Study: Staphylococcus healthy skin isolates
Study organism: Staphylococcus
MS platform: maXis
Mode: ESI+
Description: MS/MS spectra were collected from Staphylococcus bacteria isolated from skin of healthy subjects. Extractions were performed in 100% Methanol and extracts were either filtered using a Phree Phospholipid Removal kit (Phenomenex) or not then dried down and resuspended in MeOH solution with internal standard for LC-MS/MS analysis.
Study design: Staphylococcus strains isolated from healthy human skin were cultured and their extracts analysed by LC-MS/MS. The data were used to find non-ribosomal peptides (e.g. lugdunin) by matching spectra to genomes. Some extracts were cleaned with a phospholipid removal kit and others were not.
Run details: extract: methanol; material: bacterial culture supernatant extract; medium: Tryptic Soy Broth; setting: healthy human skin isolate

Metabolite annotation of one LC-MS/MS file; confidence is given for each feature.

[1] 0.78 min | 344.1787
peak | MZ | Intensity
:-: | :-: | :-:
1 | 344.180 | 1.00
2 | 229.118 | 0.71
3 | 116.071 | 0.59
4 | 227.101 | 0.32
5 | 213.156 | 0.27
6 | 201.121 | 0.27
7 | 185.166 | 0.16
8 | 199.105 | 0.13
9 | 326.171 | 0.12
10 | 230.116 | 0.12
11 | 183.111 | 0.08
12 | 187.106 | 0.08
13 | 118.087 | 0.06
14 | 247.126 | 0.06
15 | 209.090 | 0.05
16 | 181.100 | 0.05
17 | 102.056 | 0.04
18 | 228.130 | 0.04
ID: Ion C15H26N3O6+, likely [M+H]+ of C15H25N3O6; structure open.
Annotated peaks: 344.180 C15H26N3O6+ precursor; 326.171 C15H24N3O5+; 247.126 C10H19N2O5+; 230.116 C14H16NO2+; 229.118 C10H17N2O4+; 227.101 C10H15N2O4+; 209.090 C10H13N2O3+; 201.121 C9H17N2O3+; 199.105 C9H15N2O3+; 187.106 C8H15N2O3+; 185.166 C10H21N2O+; 183.111 C9H15N2O2+; 181.100 C14H13+; 118.087 C5H12NO2+; 116.071 C5H10NO2+; 102.056 C4H8NO2+
Chance of each structure for C15H25N3O6 [M+H]+: Glu-Val-Pro, CC(C)C(NC(=O)C(N)CCC(=O)O)C(=O)N1CCCC1C(=O)O: 0.18; other: 0.82

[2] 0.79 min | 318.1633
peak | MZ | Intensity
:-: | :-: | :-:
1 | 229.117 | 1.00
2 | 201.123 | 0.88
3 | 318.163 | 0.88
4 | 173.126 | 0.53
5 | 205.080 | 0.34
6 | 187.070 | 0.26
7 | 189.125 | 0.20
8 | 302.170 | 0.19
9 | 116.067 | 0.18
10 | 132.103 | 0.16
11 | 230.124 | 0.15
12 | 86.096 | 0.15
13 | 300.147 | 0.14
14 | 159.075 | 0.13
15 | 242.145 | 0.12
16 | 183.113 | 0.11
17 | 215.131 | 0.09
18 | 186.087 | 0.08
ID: Ion C13H24N3O6+, likely [M+H]+ of C13H23N3O6; structure open.
Annotated peaks: 318.163 C13H24N3O6+ precursor; 229.117 C10H17N2O4+; 205.080 C7H13N2O5+; 201.123 C9H17N2O3+; 187.070 C7H11N2O4+; 186.087 C7H12N3O3+; 183.113 C9H15N2O2+; 159.075 C6H11N2O3+; 132.103 C6H14NO2+; 86.096 C5H12N+

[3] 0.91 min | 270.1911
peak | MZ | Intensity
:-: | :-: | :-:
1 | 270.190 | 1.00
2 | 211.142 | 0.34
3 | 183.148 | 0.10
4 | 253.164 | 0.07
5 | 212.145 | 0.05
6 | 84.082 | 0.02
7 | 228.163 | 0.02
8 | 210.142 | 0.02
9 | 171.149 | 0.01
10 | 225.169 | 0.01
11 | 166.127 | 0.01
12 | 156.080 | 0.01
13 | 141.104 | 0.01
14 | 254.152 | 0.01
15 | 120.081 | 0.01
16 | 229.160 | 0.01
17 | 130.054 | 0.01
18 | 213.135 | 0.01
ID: Ion C12H24N5O2+, likely [M+H]+ of C12H23N5O2; structure open.
Annotated peaks: 270.190 C12H24N5O2+ precursor; 253.164 C12H21N4O2+; 225.169 C11H21N4O+; 183.148 C10H19N2O+; 171.149 C9H19N2O+; 84.082 C5H10N+
Chance of each structure for C12H23N5O2 [M+H]+: cyclo(L-Leu-Arg), CC(C)CC1NC(=O)C(CCCNC(=N)N)NC1=O: 0.36; CCC(C)C1NC(=O)C(CCCNC(=N)N)NC1=O (in silico): 0.08; other: 0.56

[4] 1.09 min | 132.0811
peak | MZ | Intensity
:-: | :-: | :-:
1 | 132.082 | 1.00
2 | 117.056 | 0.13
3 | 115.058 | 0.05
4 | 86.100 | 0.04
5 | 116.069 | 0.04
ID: Composition C9H10N+; not identified further.

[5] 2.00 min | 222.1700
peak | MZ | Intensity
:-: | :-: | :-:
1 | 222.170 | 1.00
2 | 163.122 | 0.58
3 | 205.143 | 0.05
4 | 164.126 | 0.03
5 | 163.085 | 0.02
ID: Ion C11H20N5+, likely [M+H]+ of C11H19N5; structure open.
Annotated peaks: 222.170 C11H20N5+ precursor; 205.143 C11H17N4+; 163.122 C10H15N2+

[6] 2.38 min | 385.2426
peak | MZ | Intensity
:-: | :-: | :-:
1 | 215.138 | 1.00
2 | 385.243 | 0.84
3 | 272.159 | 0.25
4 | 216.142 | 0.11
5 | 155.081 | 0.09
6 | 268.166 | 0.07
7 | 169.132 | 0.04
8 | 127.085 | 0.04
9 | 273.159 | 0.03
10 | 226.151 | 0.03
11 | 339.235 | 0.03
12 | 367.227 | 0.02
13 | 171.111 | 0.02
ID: Ion C18H33N4O5+, likely [M+H]+ of C18H32N4O5; structure open.
Annotated peaks: 385.243 C18H33N4O5+ precursor; 272.159 C12H22N3O4+; 268.166 C13H22N3O3+; 215.138 C10H19N2O3+; 169.132 C9H17N2O+; 155.081 C7H11N2O2+; 127.085 C6H11N2O+
Chance of each structure for C18H32N4O5 [M+H]+: CCC(C)C(N)C(=O)NCC(=O)N1CCCC1C(=O)NC(C(=O)O)C(C)C (in silico): 0.11; CC(C)CC(N)C(=O)NCC(=O)N1CCCC1C(=O)NC(C(=O)O)C(C)C (in silico): 0.11; other: 0.78

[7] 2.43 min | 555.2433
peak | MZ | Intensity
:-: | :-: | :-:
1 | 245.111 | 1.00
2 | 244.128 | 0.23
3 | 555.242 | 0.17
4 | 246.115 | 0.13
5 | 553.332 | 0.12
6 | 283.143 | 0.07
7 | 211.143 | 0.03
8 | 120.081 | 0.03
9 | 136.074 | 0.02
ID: Ion C28H35N4O8+, likely [M+H]+ of C28H34N4O8; structure open.
Annotated peaks: 555.242 C28H35N4O8+ precursor; 283.143 C17H19N2O2+; 244.128 C10H18N3O4+
Chance of each structure for C28H34N4O8 [M+H]+: NC(Cc1ccccc1)C(=O)NC(Cc1ccc(O)cc1)C(=O)N1CCCC1C(=O)NC(CCC(=O)O)C(=O)O (in silico): 0.20; NC(Cc1ccc(O)cc1)C(=O)NC(Cc1ccccc1)C(=O)N1CCCC1C(=O)NC(CCC(=O)O)C(=O)O (in silico): 0.03; other: 0.77

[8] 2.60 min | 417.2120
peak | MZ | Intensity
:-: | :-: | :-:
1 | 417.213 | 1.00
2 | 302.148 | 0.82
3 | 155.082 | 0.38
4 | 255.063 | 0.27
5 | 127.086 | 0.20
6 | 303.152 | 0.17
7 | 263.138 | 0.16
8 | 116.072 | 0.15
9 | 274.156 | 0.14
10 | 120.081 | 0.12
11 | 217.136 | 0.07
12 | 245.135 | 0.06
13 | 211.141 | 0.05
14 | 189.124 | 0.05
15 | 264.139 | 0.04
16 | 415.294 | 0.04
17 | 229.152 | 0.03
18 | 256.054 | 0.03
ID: Ion C21H29N4O5+, likely [M+H]+ of C21H28N4O5; structure open.
Annotated peaks: 417.213 C21H29N4O5+ precursor; 302.148 C16H20N3O3+; 263.138 C14H19N2O3+; 255.063 C15H11O4+; 245.135 C19H17+; 217.136 C13H17N2O+; 211.141 C6H19N4O4+; 189.124 C8H17N2O3+; 155.082 C7H11N2O2+; 127.086 C6H11N2O+; 120.081 C8H10N+; 116.072 C5H10NO2+
Chance of each structure for C21H28N4O5 [M+H]+: NCC(=O)N1CCCC1C(=O)NC(Cc1ccccc1)C(=O)N1CCCC1C(=O)O (in silico): 0.16; other: 0.84

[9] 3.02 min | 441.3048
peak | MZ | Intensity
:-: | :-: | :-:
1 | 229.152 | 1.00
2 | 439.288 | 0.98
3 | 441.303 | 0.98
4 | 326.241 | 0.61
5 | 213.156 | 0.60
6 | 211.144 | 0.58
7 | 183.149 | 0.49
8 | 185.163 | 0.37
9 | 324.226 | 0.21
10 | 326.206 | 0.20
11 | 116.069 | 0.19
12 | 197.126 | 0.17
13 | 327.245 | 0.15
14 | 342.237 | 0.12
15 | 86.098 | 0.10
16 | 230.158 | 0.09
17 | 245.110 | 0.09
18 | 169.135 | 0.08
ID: Ion C22H41N4O5+, likely [M+H]+ of C22H40N4O5; structure open.
Annotated peaks: 441.303 C22H41N4O5+ precursor; 342.237 C17H32N3O4+; 326.241 C17H32N3O3+; 326.206 C16H28N3O4+; 324.226 C17H30N3O3+; 229.152 C11H21N2O3+; 211.144 C11H19N2O2+; 185.163 C10H21N2O+; 183.149 C10H19N2O+; 169.135 C9H17N2O+; 116.069 C5H10NO2+; 86.098 C5H12N+

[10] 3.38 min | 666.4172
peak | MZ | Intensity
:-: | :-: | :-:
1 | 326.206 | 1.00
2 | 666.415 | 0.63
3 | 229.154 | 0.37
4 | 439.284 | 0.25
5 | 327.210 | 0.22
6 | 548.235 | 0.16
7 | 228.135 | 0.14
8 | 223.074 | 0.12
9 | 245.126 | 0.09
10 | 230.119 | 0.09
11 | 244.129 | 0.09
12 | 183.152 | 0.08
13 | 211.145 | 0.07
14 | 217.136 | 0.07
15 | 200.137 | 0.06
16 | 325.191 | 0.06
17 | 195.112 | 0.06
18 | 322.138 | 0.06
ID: Ion C32H56N7O8+, likely [M+H]+ of C32H55N7O8; structure open. Likely class: Polypeptides.
Annotated peaks: 666.415 C32H56N7O8+ precursor; 229.154 C11H21N2O3+; 228.135 C10H18N3O3+; 217.136 C13H17N2O+; 211.145 C11H19N2O2+; 195.112 C10H15N2O2+

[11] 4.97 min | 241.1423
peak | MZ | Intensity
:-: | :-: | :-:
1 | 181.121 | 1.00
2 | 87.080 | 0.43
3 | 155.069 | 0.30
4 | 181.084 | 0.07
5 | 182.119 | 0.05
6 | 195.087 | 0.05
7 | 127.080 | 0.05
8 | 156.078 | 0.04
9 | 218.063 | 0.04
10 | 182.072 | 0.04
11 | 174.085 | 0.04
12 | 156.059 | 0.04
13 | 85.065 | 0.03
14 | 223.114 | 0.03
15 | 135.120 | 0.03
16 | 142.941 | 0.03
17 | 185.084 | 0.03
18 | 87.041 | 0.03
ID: Composition C13H21O4+; not identified further. Another ion of the same compound would help confirm this.
Annotated peaks: 181.121 C11H17O2+; 181.084 C10H13O3+; 155.069 C8H11O3+; 87.080 C5H11O+

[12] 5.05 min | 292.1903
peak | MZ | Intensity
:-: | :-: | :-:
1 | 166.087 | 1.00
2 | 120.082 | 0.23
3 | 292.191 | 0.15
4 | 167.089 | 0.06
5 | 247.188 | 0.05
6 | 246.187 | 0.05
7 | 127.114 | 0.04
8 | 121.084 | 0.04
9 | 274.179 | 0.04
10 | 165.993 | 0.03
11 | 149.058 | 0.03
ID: Tentative: Phe-C8:0 (C17H25NO3, [M+H]+), CCCCCCCC(=O)NC(Cc1ccccc1)C(=O)O, or a close isomer.
Annotated peaks: 292.191 C17H26NO3+ precursor; 246.187 C16H24NO+; 166.087 C9H12NO2+; 149.058 C9H9O2+; 120.082 C8H10N+

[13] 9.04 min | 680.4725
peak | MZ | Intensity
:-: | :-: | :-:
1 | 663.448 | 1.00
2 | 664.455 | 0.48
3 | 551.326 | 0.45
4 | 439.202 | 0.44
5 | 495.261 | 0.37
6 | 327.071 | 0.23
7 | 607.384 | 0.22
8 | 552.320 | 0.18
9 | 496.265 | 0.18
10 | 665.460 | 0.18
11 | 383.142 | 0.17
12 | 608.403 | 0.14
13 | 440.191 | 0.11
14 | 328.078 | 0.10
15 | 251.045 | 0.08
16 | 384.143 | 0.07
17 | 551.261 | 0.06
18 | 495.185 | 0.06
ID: Composition C42H67NO4P+; not identified further. Likely class: Organic phosphoric acids and derivatives.
Annotated peaks: 664.455 C41H63NO4P+; 663.448 C42H64O4P+; 607.384 C38H56O4P+; 552.320 C33H47NO4P+; 551.326 C34H48O4P+; 495.261 C30H40O4P+; 439.202 C26H32O4P+; 383.142 C22H24O4P+; 251.045 C12H12O4P+
